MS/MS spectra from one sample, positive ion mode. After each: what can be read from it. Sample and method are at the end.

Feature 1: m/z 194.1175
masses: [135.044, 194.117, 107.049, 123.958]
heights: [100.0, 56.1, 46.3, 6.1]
ann: ["C8H7O2+ (C3H9N lost)", "precursor", "C7H7O+ (C4H9NO lost)", null]
Annotation: Composition C11H16NO2+; not identified further. It comes off at 441 s.

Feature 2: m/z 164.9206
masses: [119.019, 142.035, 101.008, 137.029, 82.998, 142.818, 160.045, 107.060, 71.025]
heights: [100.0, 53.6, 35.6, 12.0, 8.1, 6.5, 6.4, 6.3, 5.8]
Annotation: No annotation. It comes off at 401 s.

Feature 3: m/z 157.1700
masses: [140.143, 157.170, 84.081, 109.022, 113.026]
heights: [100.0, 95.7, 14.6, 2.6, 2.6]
ann: ["C9H18N+ (NH3 lost)", "precursor", "C5H10N+ (C4H11N lost)", null, null]
Annotation: C9H21N2+; most likely C9H20N2 as [M+H]+. No structure assigned. It comes off at 429 s.
Structure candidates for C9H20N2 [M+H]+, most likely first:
  1-(2-methylpropyl)piperidin-4-amine, CC(C)CN1CCC(N)CC1: 0.25
  none of these: 0.75

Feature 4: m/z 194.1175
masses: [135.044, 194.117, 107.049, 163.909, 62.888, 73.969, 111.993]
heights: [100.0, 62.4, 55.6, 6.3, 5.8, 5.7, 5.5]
ann: ["C8H7O2+ (C3H9N lost)", "precursor", "C7H7O+ (C4H9NO lost)", null, null, null, null]
Annotation: Composition C11H16NO2+; not identified further. It comes off at 472 s.

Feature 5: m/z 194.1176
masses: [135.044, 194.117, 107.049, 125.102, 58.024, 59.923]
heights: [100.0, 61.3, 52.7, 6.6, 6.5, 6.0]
ann: ["C8H7O2+ (C3H9N lost)", "precursor", "C7H7O+ (C4H9NO lost)", null, null, null]
Annotation: Composition C11H16NO2+; not identified further. It comes off at 467 s.

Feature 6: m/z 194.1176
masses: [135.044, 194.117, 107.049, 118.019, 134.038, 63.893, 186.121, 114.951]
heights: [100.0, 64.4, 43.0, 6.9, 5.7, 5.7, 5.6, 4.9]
ann: ["C8H7O2+ (C3H9N lost)", "precursor", "C7H7O+ (C4H9NO lost)", null, null, null, null, null]
Annotation: Composition C11H16NO2+; not identified further. It comes off at 420 s.

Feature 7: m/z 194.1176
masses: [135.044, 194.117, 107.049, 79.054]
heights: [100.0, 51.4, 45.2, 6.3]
ann: ["C8H7O2+ (C3H9N lost)", "precursor", "C7H7O+ (C4H9NO lost)", "C6H7+"]
Annotation: Composition C11H16NO2+; not identified further. It comes off at 410 s.

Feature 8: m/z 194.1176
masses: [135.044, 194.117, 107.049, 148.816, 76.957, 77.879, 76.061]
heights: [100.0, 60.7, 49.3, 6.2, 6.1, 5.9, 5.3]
ann: ["C8H7O2+ (C3H9N lost)", "precursor", "C7H7O+ (C4H9NO lost)", null, null, null, null]
Annotation: Composition C11H16NO2+; not identified further. It comes off at 462 s.

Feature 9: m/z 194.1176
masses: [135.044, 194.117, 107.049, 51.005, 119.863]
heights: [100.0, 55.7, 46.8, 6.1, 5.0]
ann: ["C8H7O2+ (C3H9N lost)", "precursor", "C7H7O+ (C4H9NO lost)", null, null]
Annotation: Composition C11H16NO2+; not identified further. It comes off at 415 s.

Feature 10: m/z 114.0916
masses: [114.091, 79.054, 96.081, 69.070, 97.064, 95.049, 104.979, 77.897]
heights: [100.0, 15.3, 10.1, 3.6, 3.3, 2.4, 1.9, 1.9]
ann: ["precursor", "C6H7+ (H2O + NH3 lost)", "C6H10N+ (H2O lost)", "C5H9+ (CH3NO lost)", "C6H9O+ (NH3 lost)", null, null, null]
Annotation: Composition C6H12NO+; not identified further. It comes off at 403 s.

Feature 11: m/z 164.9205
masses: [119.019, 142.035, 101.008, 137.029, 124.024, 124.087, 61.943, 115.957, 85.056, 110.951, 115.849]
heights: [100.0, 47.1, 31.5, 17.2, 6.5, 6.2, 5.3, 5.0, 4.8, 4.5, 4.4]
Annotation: Not annotated. It comes off at 451 s.

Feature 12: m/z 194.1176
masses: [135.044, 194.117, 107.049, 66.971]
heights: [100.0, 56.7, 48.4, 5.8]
ann: ["C8H7O2+ (C3H9N lost)", "precursor", "C7H7O+ (C4H9NO lost)", null]
Annotation: Composition C11H16NO2+; not identified further. It comes off at 425 s.

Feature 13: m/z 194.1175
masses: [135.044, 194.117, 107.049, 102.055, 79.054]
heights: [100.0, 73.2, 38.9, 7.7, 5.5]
ann: ["C8H7O2+ (C3H9N lost)", "precursor", "C7H7O+ (C4H9NO lost)", "C4H8NO2+ (C7H8 lost)", "C6H7+"]
Annotation: Composition C11H16NO2+; not identified further. It comes off at 477 s.

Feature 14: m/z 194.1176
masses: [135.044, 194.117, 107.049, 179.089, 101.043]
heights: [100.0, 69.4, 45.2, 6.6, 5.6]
ann: ["C8H7O2+ (C3H9N lost)", "precursor", "C7H7O+ (C4H9NO lost)", null, null]
Annotation: Composition C11H16NO2+; not identified further. It comes off at 436 s.

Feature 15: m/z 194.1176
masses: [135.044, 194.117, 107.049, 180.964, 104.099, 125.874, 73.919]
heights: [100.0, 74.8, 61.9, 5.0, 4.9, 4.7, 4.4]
ann: ["C8H7O2+ (C3H9N lost)", "precursor", "C7H7O+ (C4H9NO lost)", null, null, null, null]
Annotation: Composition C11H16NO2+; not identified further. It comes off at 399 s.
Structure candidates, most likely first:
  (4-carboxyphenyl)methyl-trimethylazanium, C[N+](C)(C)Cc1ccc(C(=O)O)cc1 as [M]+: 0.14
  2-phenyl-2-(trimethylazaniumyl)acetate, C[N+](C)(C)C(C(=O)[O-])c1ccccc1 as [M+H]+: 0.03
  C[N+](C)(C)CC(=O)c1ccc(O)cc1 as [M]+ (in silico): 0.03
  none of these: 0.80

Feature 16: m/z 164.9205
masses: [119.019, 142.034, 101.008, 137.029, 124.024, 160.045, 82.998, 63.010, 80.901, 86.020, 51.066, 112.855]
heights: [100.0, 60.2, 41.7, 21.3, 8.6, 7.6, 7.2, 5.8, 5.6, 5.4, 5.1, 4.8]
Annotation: Unassigned. It comes off at 440 s.

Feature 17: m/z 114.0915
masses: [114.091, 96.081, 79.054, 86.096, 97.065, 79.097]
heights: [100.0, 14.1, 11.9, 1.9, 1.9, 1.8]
ann: ["precursor", "C6H10N+ (H2O lost)", "C6H7+ (H2O + NH3 lost)", "C5H12N+ (CO lost)", "C6H9O+ (NH3 lost)", null]
Annotation: Composition C6H12NO+; not identified further. It comes off at 458 s.

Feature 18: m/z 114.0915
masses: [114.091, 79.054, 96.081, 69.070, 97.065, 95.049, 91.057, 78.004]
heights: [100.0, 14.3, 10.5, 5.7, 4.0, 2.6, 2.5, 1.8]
ann: ["precursor", "C6H7+ (H2O + NH3 lost)", "C6H10N+ (H2O lost)", "C5H9+ (CH3NO lost)", "C6H9O+ (NH3 lost)", null, null, null]
Annotation: Composition C6H12NO+; not identified further. It comes off at 439 s.

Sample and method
Mass spectrometer: Thermo Fusion
Run type: standard
Material: metabolite standards
Method: positive ion mode
Title: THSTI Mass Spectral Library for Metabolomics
